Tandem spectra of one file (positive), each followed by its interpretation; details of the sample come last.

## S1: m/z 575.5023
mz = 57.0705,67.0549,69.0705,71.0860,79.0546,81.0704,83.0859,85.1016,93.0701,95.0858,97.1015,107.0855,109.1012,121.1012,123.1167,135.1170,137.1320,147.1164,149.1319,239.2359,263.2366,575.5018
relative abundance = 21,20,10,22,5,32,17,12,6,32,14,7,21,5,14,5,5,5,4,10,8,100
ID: C37H67O4+; most likely C37H68O5 as [M+H-H2O]+. No structure assigned. Estimated probability 0.95. Observed at 409 s.
Peak formulas, by exact mass: 57.0705 C4H9+; 67.0549 C5H7+; 69.0705 C5H9+; 71.0860 C5H11+; 79.0546 C6H7+; 81.0704 C6H9+; 83.0859 C6H11+; 85.1016 C6H13+; 93.0701 C7H9+; 95.0858 C7H11+; 97.1015 C7H13+; 107.0855 C8H11+; 109.1012 C8H13+; 121.1012 C9H13+; 123.1167 C9H15+; 135.1170 C10H15+; 137.1320 C10H17+; 147.1164 C11H15+; 149.1319 C11H17+; 239.2359 C16H31O+; 263.2366 C18H31O+; 575.5018 C37H67O4+ (precursor)

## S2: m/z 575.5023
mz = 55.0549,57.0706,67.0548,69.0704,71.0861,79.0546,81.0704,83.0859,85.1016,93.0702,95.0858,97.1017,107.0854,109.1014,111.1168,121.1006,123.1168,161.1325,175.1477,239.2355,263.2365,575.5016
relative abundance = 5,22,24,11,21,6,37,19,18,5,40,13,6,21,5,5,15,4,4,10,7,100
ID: C37H67O4+; most likely C37H68O5 as [M+H-H2O]+. No structure assigned. Class: Glycerolipids. Estimated probability 0.95. Observed at 410 s.
Peak formulas, by exact mass: 55.0549 C4H7+; 57.0706 C4H9+; 67.0548 C5H7+; 69.0704 C5H9+; 71.0861 C5H11+; 79.0546 C6H7+; 81.0704 C6H9+; 83.0859 C6H11+; 85.1016 C6H13+; 93.0702 C7H9+; 95.0858 C7H11+; 97.1017 C7H13+; 107.0854 C8H11+; 109.1014 C8H13+; 111.1168 C8H15+; 121.1006 C9H13+; 123.1168 C9H15+; 161.1325 C12H17+; 175.1477 C13H19+; 239.2355 C16H31O+; 263.2365 C18H31O+; 575.5016 C37H67O4+ (precursor)

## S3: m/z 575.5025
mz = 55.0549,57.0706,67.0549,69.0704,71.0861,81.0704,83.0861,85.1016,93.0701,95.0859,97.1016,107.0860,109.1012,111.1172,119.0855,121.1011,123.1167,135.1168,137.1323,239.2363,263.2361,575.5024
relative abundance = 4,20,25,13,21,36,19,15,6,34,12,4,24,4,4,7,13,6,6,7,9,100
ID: C37H67O4+; most likely C37H68O5 as [M+H-H2O]+. No structure assigned. Estimated probability 0.94. Observed at 411 s.
Peak formulas, by exact mass: 55.0549 C4H7+; 57.0706 C4H9+; 67.0549 C5H7+; 69.0704 C5H9+; 71.0861 C5H11+; 81.0704 C6H9+; 83.0861 C6H11+; 85.1016 C6H13+; 93.0701 C7H9+; 95.0859 C7H11+; 97.1016 C7H13+; 107.0860 C8H11+; 109.1012 C8H13+; 111.1172 C8H15+; 119.0855 C9H11+; 121.1011 C9H13+; 123.1167 C9H15+; 135.1168 C10H15+; 137.1323 C10H17+; 239.2363 C16H31O+; 263.2361 C18H31O+; 575.5024 C37H67O4+ (precursor)

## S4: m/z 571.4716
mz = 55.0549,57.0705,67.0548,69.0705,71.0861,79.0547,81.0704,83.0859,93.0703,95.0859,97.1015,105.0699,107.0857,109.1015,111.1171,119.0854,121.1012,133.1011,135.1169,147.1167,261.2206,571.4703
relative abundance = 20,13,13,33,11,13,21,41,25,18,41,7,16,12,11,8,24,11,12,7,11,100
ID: Composition C37H63O4+; not identified further. Class: Glycerolipids. Estimated probability 0.99. Observed at 411 s.
Peak formulas, by exact mass: 55.0549 C4H7+; 57.0705 C4H9+; 67.0548 C5H7+; 69.0705 C5H9+; 71.0861 C5H11+; 79.0547 C6H7+; 81.0704 C6H9+; 83.0859 C6H11+; 93.0703 C7H9+; 95.0859 C7H11+; 97.1015 C7H13+; 105.0699 C8H9+; 107.0857 C8H11+; 109.1015 C8H13+; 111.1171 C8H15+; 119.0854 C9H11+; 121.1012 C9H13+; 133.1011 C10H13+; 135.1169 C10H15+; 147.1167 C11H15+; 261.2206 C18H29O+; 571.4703 C37H63O4+ (precursor)

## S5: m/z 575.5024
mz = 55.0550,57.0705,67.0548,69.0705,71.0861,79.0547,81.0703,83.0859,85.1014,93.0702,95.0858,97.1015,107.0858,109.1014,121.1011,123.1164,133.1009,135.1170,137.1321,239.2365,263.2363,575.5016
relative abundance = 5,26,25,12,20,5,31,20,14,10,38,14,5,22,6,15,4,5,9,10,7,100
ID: C37H67O4+; most likely C37H68O5 as [M+H-H2O]+. No structure assigned. Estimated probability 0.94. Observed at 412 s.
Peak formulas, by exact mass: 55.0550 C4H7+; 57.0705 C4H9+; 67.0548 C5H7+; 69.0705 C5H9+; 71.0861 C5H11+; 79.0547 C6H7+; 81.0703 C6H9+; 83.0859 C6H11+; 85.1014 C6H13+; 93.0702 C7H9+; 95.0858 C7H11+; 97.1015 C7H13+; 107.0858 C8H11+; 109.1014 C8H13+; 121.1011 C9H13+; 123.1164 C9H15+; 133.1009 C10H13+; 135.1170 C10H15+; 137.1321 C10H17+; 239.2365 C16H31O+; 263.2363 C18H31O+; 575.5016 C37H67O4+ (precursor)

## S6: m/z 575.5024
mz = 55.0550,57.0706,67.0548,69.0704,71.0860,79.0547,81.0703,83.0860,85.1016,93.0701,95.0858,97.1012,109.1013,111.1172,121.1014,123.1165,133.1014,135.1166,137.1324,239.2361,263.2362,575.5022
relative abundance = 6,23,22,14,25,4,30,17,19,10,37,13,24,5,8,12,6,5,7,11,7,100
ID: C37H67O4+; most likely C37H68O5 as [M+H-H2O]+. No structure assigned. Class: Glycerolipids. Estimated probability 0.94. Observed at 413 s.
Peak formulas, by exact mass: 55.0550 C4H7+; 57.0706 C4H9+; 67.0548 C5H7+; 69.0704 C5H9+; 71.0860 C5H11+; 79.0547 C6H7+; 81.0703 C6H9+; 83.0860 C6H11+; 85.1016 C6H13+; 93.0701 C7H9+; 95.0858 C7H11+; 97.1012 C7H13+; 109.1013 C8H13+; 111.1172 C8H15+; 121.1014 C9H13+; 123.1165 C9H15+; 133.1014 C10H13+; 135.1166 C10H15+; 137.1324 C10H17+; 239.2361 C16H31O+; 263.2362 C18H31O+; 575.5022 C37H67O4+ (precursor)

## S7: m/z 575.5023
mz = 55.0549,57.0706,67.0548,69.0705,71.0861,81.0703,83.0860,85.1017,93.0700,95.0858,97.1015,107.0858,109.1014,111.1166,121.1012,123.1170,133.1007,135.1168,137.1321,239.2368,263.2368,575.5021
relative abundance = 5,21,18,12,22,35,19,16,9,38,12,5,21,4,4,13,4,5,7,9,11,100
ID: C37H67O4+; most likely C37H68O5 as [M+H-H2O]+. No structure assigned. Estimated probability 0.95. Observed at 415 s.
Peak formulas, by exact mass: 55.0549 C4H7+; 57.0706 C4H9+; 67.0548 C5H7+; 69.0705 C5H9+; 71.0861 C5H11+; 81.0703 C6H9+; 83.0860 C6H11+; 85.1017 C6H13+; 93.0700 C7H9+; 95.0858 C7H11+; 97.1015 C7H13+; 107.0858 C8H11+; 109.1014 C8H13+; 111.1166 C8H15+; 121.1012 C9H13+; 123.1170 C9H15+; 133.1007 C10H13+; 135.1168 C10H15+; 137.1321 C10H17+; 239.2368 C16H31O+; 263.2368 C18H31O+; 575.5021 C37H67O4+ (precursor)

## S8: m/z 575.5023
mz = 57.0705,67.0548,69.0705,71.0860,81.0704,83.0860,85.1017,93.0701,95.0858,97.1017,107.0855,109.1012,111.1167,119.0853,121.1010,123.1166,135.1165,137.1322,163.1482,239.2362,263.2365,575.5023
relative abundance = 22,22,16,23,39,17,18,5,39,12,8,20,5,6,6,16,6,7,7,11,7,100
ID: C37H67O4+; most likely C37H68O5 as [M+H-H2O]+. No structure assigned. Class: Glycerolipids. Estimated probability 0.95. Observed at 416 s.
Peak formulas, by exact mass: 57.0705 C4H9+; 67.0548 C5H7+; 69.0705 C5H9+; 71.0860 C5H11+; 81.0704 C6H9+; 83.0860 C6H11+; 85.1017 C6H13+; 93.0701 C7H9+; 95.0858 C7H11+; 97.1017 C7H13+; 107.0855 C8H11+; 109.1012 C8H13+; 111.1167 C8H15+; 119.0853 C9H11+; 121.1010 C9H13+; 123.1166 C9H15+; 135.1165 C10H15+; 137.1322 C10H17+; 163.1482 C12H19+; 239.2362 C16H31O+; 263.2365 C18H31O+; 575.5023 C37H67O4+ (precursor)

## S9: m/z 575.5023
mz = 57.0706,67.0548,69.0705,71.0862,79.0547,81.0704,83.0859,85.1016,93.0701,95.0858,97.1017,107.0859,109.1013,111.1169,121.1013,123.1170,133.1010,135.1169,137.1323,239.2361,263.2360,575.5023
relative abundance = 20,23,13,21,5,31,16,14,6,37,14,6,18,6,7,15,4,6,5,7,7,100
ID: C37H67O4+; most likely C37H68O5 as [M+H-H2O]+. No structure assigned. Estimated probability 0.95. Observed at 417 s.
Peak formulas, by exact mass: 57.0706 C4H9+; 67.0548 C5H7+; 69.0705 C5H9+; 71.0862 C5H11+; 79.0547 C6H7+; 81.0704 C6H9+; 83.0859 C6H11+; 85.1016 C6H13+; 93.0701 C7H9+; 95.0858 C7H11+; 97.1017 C7H13+; 107.0859 C8H11+; 109.1013 C8H13+; 111.1169 C8H15+; 121.1013 C9H13+; 123.1170 C9H15+; 133.1010 C10H13+; 135.1169 C10H15+; 137.1323 C10H17+; 239.2361 C16H31O+; 263.2360 C18H31O+; 575.5023 C37H67O4+ (precursor)

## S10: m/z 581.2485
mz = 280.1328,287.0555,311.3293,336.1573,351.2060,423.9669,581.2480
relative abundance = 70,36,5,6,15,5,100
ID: No annotation. Observed at 417 s.

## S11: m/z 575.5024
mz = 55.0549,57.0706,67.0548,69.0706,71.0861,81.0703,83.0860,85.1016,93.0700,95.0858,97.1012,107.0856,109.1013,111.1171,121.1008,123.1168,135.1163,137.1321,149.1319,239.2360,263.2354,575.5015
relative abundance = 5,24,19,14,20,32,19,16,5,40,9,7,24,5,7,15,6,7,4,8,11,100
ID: C37H67O4+; most likely C37H68O5 as [M+H-H2O]+. No structure assigned. Class: Glycerolipids. Estimated probability 0.95. Observed at 418 s.
Peak formulas, by exact mass: 55.0549 C4H7+; 57.0706 C4H9+; 67.0548 C5H7+; 69.0706 C5H9+; 71.0861 C5H11+; 81.0703 C6H9+; 83.0860 C6H11+; 85.1016 C6H13+; 93.0700 C7H9+; 95.0858 C7H11+; 97.1012 C7H13+; 107.0856 C8H11+; 109.1013 C8H13+; 111.1171 C8H15+; 121.1008 C9H13+; 123.1168 C9H15+; 135.1163 C10H15+; 137.1321 C10H17+; 149.1319 C11H17+; 239.2360 C16H31O+; 263.2354 C18H31O+; 575.5015 C37H67O4+ (precursor)

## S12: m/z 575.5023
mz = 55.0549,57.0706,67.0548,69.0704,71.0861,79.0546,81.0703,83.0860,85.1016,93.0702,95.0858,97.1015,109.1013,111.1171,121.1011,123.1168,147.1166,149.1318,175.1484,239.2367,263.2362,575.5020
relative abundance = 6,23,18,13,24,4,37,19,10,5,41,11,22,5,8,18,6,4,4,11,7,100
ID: C37H67O4+; most likely C37H68O5 as [M+H-H2O]+. No structure assigned. Estimated probability 0.94. Observed at 419 s.
Peak formulas, by exact mass: 55.0549 C4H7+; 57.0706 C4H9+; 67.0548 C5H7+; 69.0704 C5H9+; 71.0861 C5H11+; 79.0546 C6H7+; 81.0703 C6H9+; 83.0860 C6H11+; 85.1016 C6H13+; 93.0702 C7H9+; 95.0858 C7H11+; 97.1015 C7H13+; 109.1013 C8H13+; 111.1171 C8H15+; 121.1011 C9H13+; 123.1168 C9H15+; 147.1166 C11H15+; 149.1318 C11H17+; 175.1484 C13H19+; 239.2367 C16H31O+; 263.2362 C18H31O+; 575.5020 C37H67O4+ (precursor)

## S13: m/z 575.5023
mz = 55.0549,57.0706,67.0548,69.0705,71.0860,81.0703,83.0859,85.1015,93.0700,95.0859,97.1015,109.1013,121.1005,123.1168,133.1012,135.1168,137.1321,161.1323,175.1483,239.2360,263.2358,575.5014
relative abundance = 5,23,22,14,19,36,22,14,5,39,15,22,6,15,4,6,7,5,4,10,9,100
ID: C37H67O4+; most likely C37H68O5 as [M+H-H2O]+. No structure assigned. Class: Glycerolipids. Estimated probability 0.95. Observed at 420 s.
Peak formulas, by exact mass: 55.0549 C4H7+; 57.0706 C4H9+; 67.0548 C5H7+; 69.0705 C5H9+; 71.0860 C5H11+; 81.0703 C6H9+; 83.0859 C6H11+; 85.1015 C6H13+; 93.0700 C7H9+; 95.0859 C7H11+; 97.1015 C7H13+; 109.1013 C8H13+; 121.1005 C9H13+; 123.1168 C9H15+; 133.1012 C10H13+; 135.1168 C10H15+; 137.1321 C10H17+; 161.1323 C12H17+; 175.1483 C13H19+; 239.2360 C16H31O+; 263.2358 C18H31O+; 575.5014 C37H67O4+ (precursor)

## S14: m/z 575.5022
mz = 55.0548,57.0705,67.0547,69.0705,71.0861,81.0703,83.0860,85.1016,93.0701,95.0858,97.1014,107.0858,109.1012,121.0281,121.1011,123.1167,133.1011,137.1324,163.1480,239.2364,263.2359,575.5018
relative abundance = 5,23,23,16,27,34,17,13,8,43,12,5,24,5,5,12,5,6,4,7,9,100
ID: C37H67O4+; most likely C37H68O5 as [M+H-H2O]+. No structure assigned. Class: Glycerolipids. Estimated probability 0.94. Observed at 421 s.
Peak formulas, by exact mass: 55.0548 C4H7+; 57.0705 C4H9+; 67.0547 C5H7+; 69.0705 C5H9+; 71.0861 C5H11+; 81.0703 C6H9+; 83.0860 C6H11+; 85.1016 C6H13+; 93.0701 C7H9+; 95.0858 C7H11+; 97.1014 C7H13+; 107.0858 C8H11+; 109.1012 C8H13+; 121.0281 C7H5O2+; 121.1011 C9H13+; 123.1167 C9H15+; 133.1011 C10H13+; 137.1324 C10H17+; 163.1480 C12H19+; 239.2364 C16H31O+; 263.2359 C18H31O+; 575.5018 C37H67O4+ (precursor)

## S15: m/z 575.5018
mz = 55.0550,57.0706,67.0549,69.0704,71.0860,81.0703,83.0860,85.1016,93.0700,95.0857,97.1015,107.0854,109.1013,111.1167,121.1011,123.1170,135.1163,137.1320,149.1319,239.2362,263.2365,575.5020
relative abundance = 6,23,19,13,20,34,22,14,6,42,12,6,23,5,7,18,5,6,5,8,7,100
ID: C37H67O4+; most likely C37H68O5 as [M+H-H2O]+. No structure assigned. Estimated probability 0.95. Observed at 422 s.
Peak formulas, by exact mass: 55.0550 C4H7+; 57.0706 C4H9+; 67.0549 C5H7+; 69.0704 C5H9+; 71.0860 C5H11+; 81.0703 C6H9+; 83.0860 C6H11+; 85.1016 C6H13+; 93.0700 C7H9+; 95.0857 C7H11+; 97.1015 C7H13+; 107.0854 C8H11+; 109.1013 C8H13+; 111.1167 C8H15+; 121.1011 C9H13+; 123.1170 C9H15+; 135.1163 C10H15+; 137.1320 C10H17+; 149.1319 C11H17+; 239.2362 C16H31O+; 263.2365 C18H31O+; 575.5020 C37H67O4+ (precursor)

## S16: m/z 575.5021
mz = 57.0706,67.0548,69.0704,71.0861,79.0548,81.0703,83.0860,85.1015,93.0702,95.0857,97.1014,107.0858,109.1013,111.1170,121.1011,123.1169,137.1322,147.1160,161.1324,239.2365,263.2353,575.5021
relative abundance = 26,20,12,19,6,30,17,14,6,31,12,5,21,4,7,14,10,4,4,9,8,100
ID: C37H67O4+; most likely C37H68O5 as [M+H-H2O]+. No structure assigned. Estimated probability 0.95. Observed at 423 s.
Peak formulas, by exact mass: 57.0706 C4H9+; 67.0548 C5H7+; 69.0704 C5H9+; 71.0861 C5H11+; 79.0548 C6H7+; 81.0703 C6H9+; 83.0860 C6H11+; 85.1015 C6H13+; 93.0702 C7H9+; 95.0857 C7H11+; 97.1014 C7H13+; 107.0858 C8H11+; 109.1013 C8H13+; 111.1170 C8H15+; 121.1011 C9H13+; 123.1169 C9H15+; 137.1322 C10H17+; 147.1160 C11H15+; 161.1324 C12H17+; 239.2365 C16H31O+; 575.5021 C37H67O4+ (precursor)

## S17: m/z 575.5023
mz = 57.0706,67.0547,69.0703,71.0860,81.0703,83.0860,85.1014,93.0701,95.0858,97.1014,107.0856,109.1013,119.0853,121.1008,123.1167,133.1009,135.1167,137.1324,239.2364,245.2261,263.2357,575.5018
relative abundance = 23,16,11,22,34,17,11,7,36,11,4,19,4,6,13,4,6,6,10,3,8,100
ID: C37H67O4+; most likely C37H68O5 as [M+H-H2O]+. No structure assigned. Estimated probability 0.95. Observed at 424 s.
Peak formulas, by exact mass: 57.0706 C4H9+; 67.0547 C5H7+; 69.0703 C5H9+; 71.0860 C5H11+; 81.0703 C6H9+; 83.0860 C6H11+; 85.1014 C6H13+; 93.0701 C7H9+; 95.0858 C7H11+; 97.1014 C7H13+; 107.0856 C8H11+; 109.1013 C8H13+; 119.0853 C9H11+; 121.1008 C9H13+; 123.1167 C9H15+; 133.1009 C10H13+; 135.1167 C10H15+; 137.1324 C10H17+; 239.2364 C16H31O+; 245.2261 C18H29+; 263.2357 C18H31O+; 575.5018 C37H67O4+ (precursor)

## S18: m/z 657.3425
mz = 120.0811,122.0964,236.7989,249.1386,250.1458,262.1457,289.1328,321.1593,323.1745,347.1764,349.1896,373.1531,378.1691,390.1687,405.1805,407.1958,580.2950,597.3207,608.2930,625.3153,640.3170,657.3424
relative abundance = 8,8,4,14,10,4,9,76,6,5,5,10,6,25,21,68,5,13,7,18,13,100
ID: C41H45N4O4+; most likely C41H44N4O4 as [M+H]+. No structure assigned. Estimated probability 0.98. Observed at 425 s.
Peak formulas, by exact mass: 120.0811 C8H10N+; 122.0964 C8H12N+; 249.1386 C17H17N2+; 250.1458 C17H18N2+•; 289.1328 C19H17N2O+; 321.1593 C20H21N2O2+; 323.1745 C20H23N2O2+; 347.1764 C22H23N2O2+; 349.1896 C22H25N2O2+; 373.1531 C23H21N2O3+; 378.1691 C23H24NO4+; 390.1687 C24H24NO4+; 405.1805 C24H25N2O4+; 407.1958 C24H27N2O4+; 580.2950 C39H38N3O2+ (C2H7NO2 lost); 597.3207 C39H41N4O2+ (C2H4O2 lost); 608.2930 C40H38N3O3+ (CH7NO lost); 625.3153 C40H41N4O3+ (CH4O lost); 640.3170 C41H42N3O4+ (NH3 lost); 657.3424 C41H45N4O4+ (precursor)

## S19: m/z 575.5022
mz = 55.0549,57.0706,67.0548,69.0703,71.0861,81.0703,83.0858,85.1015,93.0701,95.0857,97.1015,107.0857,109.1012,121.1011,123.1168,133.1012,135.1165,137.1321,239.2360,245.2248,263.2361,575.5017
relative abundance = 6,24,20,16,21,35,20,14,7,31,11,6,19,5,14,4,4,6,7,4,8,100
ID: C37H67O4+; most likely C37H68O5 as [M+H-H2O]+. No structure assigned. Class: Glycerolipids. Estimated probability 0.95. Observed at 425 s.
Peak formulas, by exact mass: 55.0549 C4H7+; 57.0706 C4H9+; 67.0548 C5H7+; 69.0703 C5H9+; 71.0861 C5H11+; 81.0703 C6H9+; 83.0858 C6H11+; 85.1015 C6H13+; 93.0701 C7H9+; 95.0857 C7H11+; 97.1015 C7H13+; 107.0857 C8H11+; 109.1012 C8H13+; 121.1011 C9H13+; 123.1168 C9H15+; 133.1012 C10H13+; 135.1165 C10H15+; 137.1321 C10H17+; 239.2360 C16H31O+; 263.2361 C18H31O+; 575.5017 C37H67O4+ (precursor)

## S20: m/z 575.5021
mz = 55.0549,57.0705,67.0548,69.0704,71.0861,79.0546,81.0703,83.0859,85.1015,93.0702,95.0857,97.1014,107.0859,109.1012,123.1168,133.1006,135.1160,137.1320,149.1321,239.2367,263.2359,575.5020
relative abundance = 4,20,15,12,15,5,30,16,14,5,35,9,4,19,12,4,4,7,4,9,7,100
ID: C37H67O4+; most likely C37H68O5 as [M+H-H2O]+. No structure assigned. Estimated probability 0.95. Observed at 426 s.
Peak formulas, by exact mass: 55.0549 C4H7+; 57.0705 C4H9+; 67.0548 C5H7+; 69.0704 C5H9+; 71.0861 C5H11+; 79.0546 C6H7+; 81.0703 C6H9+; 83.0859 C6H11+; 85.1015 C6H13+; 93.0702 C7H9+; 95.0857 C7H11+; 97.1014 C7H13+; 107.0859 C8H11+; 109.1012 C8H13+; 123.1168 C9H15+; 133.1006 C10H13+; 135.1160 C10H15+; 137.1320 C10H17+; 149.1321 C11H17+; 239.2367 C16H31O+; 263.2359 C18H31O+; 575.5020 C37H67O4+ (precursor)

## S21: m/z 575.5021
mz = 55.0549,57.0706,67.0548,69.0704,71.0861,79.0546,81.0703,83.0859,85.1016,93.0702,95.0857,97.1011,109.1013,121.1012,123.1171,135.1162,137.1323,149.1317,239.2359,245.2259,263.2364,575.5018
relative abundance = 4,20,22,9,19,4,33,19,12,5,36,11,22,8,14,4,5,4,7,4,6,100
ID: C37H67O4+; most likely C37H68O5 as [M+H-H2O]+. No structure assigned. Class: Glycerolipids. Estimated probability 0.95. Observed at 427 s.
Peak formulas, by exact mass: 55.0549 C4H7+; 57.0706 C4H9+; 67.0548 C5H7+; 69.0704 C5H9+; 71.0861 C5H11+; 79.0546 C6H7+; 81.0703 C6H9+; 83.0859 C6H11+; 85.1016 C6H13+; 93.0702 C7H9+; 95.0857 C7H11+; 97.1011 C7H13+; 109.1013 C8H13+; 121.1012 C9H13+; 123.1171 C9H15+; 135.1162 C10H15+; 137.1323 C10H17+; 149.1317 C11H17+; 239.2359 C16H31O+; 245.2259 C18H29+; 263.2364 C18H31O+; 575.5018 C37H67O4+ (precursor)

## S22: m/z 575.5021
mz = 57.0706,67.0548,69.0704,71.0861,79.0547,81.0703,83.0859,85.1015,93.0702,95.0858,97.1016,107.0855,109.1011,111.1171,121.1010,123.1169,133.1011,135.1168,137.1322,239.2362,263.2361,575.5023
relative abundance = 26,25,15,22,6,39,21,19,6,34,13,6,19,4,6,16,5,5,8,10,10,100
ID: C37H67O4+; most likely C37H68O5 as [M+H-H2O]+. No structure assigned. Estimated probability 0.95. Observed at 428 s.
Peak formulas, by exact mass: 57.0706 C4H9+; 67.0548 C5H7+; 69.0704 C5H9+; 71.0861 C5H11+; 79.0547 C6H7+; 81.0703 C6H9+; 83.0859 C6H11+; 85.1015 C6H13+; 93.0702 C7H9+; 95.0858 C7H11+; 97.1016 C7H13+; 107.0855 C8H11+; 109.1011 C8H13+; 111.1171 C8H15+; 121.1010 C9H13+; 123.1169 C9H15+; 133.1011 C10H13+; 135.1168 C10H15+; 137.1322 C10H17+; 239.2362 C16H31O+; 263.2361 C18H31O+; 575.5023 C37H67O4+ (precursor)

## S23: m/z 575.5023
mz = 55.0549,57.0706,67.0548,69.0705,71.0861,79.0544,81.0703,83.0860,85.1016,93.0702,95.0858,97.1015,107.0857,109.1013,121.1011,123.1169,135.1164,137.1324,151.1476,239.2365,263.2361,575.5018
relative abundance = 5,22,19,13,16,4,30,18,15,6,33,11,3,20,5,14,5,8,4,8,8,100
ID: C37H67O4+; most likely C37H68O5 as [M+H-H2O]+. No structure assigned. Class: Glycerolipids. Estimated probability 0.95. Observed at 428 s.
Peak formulas, by exact mass: 55.0549 C4H7+; 57.0706 C4H9+; 67.0548 C5H7+; 69.0705 C5H9+; 71.0861 C5H11+; 79.0544 C6H7+; 81.0703 C6H9+; 83.0860 C6H11+; 85.1016 C6H13+; 93.0702 C7H9+; 95.0858 C7H11+; 97.1015 C7H13+; 107.0857 C8H11+; 109.1013 C8H13+; 121.1011 C9H13+; 123.1169 C9H15+; 135.1164 C10H15+; 137.1324 C10H17+; 151.1476 C11H19+; 239.2365 C16H31O+; 263.2361 C18H31O+; 575.5018 C37H67O4+ (precursor)

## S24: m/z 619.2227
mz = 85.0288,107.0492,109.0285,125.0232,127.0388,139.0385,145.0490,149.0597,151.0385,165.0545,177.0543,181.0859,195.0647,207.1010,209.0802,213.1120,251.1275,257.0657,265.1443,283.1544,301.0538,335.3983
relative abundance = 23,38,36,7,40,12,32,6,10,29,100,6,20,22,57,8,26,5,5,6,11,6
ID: C27H39O16+ fits the precursor and fragments; [M+H]+ of C27H38O16. Structure not assigned. Observed at 429 s.
Peak formulas, by exact mass: 85.0288 C4H5O2+; 107.0492 C7H7O+; 109.0285 C6H5O2+; 125.0232 C6H5O3+; 127.0388 C6H7O3+; 139.0385 C7H7O3+; 145.0490 C6H9O4+; 149.0597 C9H9O2+; 151.0385 C8H7O3+; 165.0545 C9H9O3+; 177.0543 C10H9O3+; 181.0859 C10H13O3+; 195.0647 C10H11O4+; 207.1010 C12H15O3+; 209.0802 C11H13O4+; 213.1120 C11H17O4+; 251.1275 C14H19O4+; 257.0657 C11H13O7+; 265.1443 C15H21O4+; 283.1544 C15H23O5+; 301.0538 C12H13O9+

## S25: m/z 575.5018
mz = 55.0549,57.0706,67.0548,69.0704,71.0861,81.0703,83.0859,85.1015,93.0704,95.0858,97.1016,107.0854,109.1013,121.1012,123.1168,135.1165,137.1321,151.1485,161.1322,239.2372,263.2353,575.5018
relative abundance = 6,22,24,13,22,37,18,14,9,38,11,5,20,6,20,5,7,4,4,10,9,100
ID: C37H67O4+; most likely C37H68O5 as [M+H-H2O]+. No structure assigned. Class: Glycerolipids. Estimated probability 0.95. Observed at 430 s.
Peak formulas, by exact mass: 55.0549 C4H7+; 57.0706 C4H9+; 67.0548 C5H7+; 69.0704 C5H9+; 71.0861 C5H11+; 81.0703 C6H9+; 83.0859 C6H11+; 85.1015 C6H13+; 93.0704 C7H9+; 95.0858 C7H11+; 97.1016 C7H13+; 107.0854 C8H11+; 109.1013 C8H13+; 121.1012 C9H13+; 123.1168 C9H15+; 135.1165 C10H15+; 137.1321 C10H17+; 151.1485 C11H19+; 161.1322 C12H17+; 239.2372 C16H31O+; 575.5018 C37H67O4+ (precursor)

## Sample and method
Source: Catharanthus roseus
Instrument: Orbitrap Fusion
Study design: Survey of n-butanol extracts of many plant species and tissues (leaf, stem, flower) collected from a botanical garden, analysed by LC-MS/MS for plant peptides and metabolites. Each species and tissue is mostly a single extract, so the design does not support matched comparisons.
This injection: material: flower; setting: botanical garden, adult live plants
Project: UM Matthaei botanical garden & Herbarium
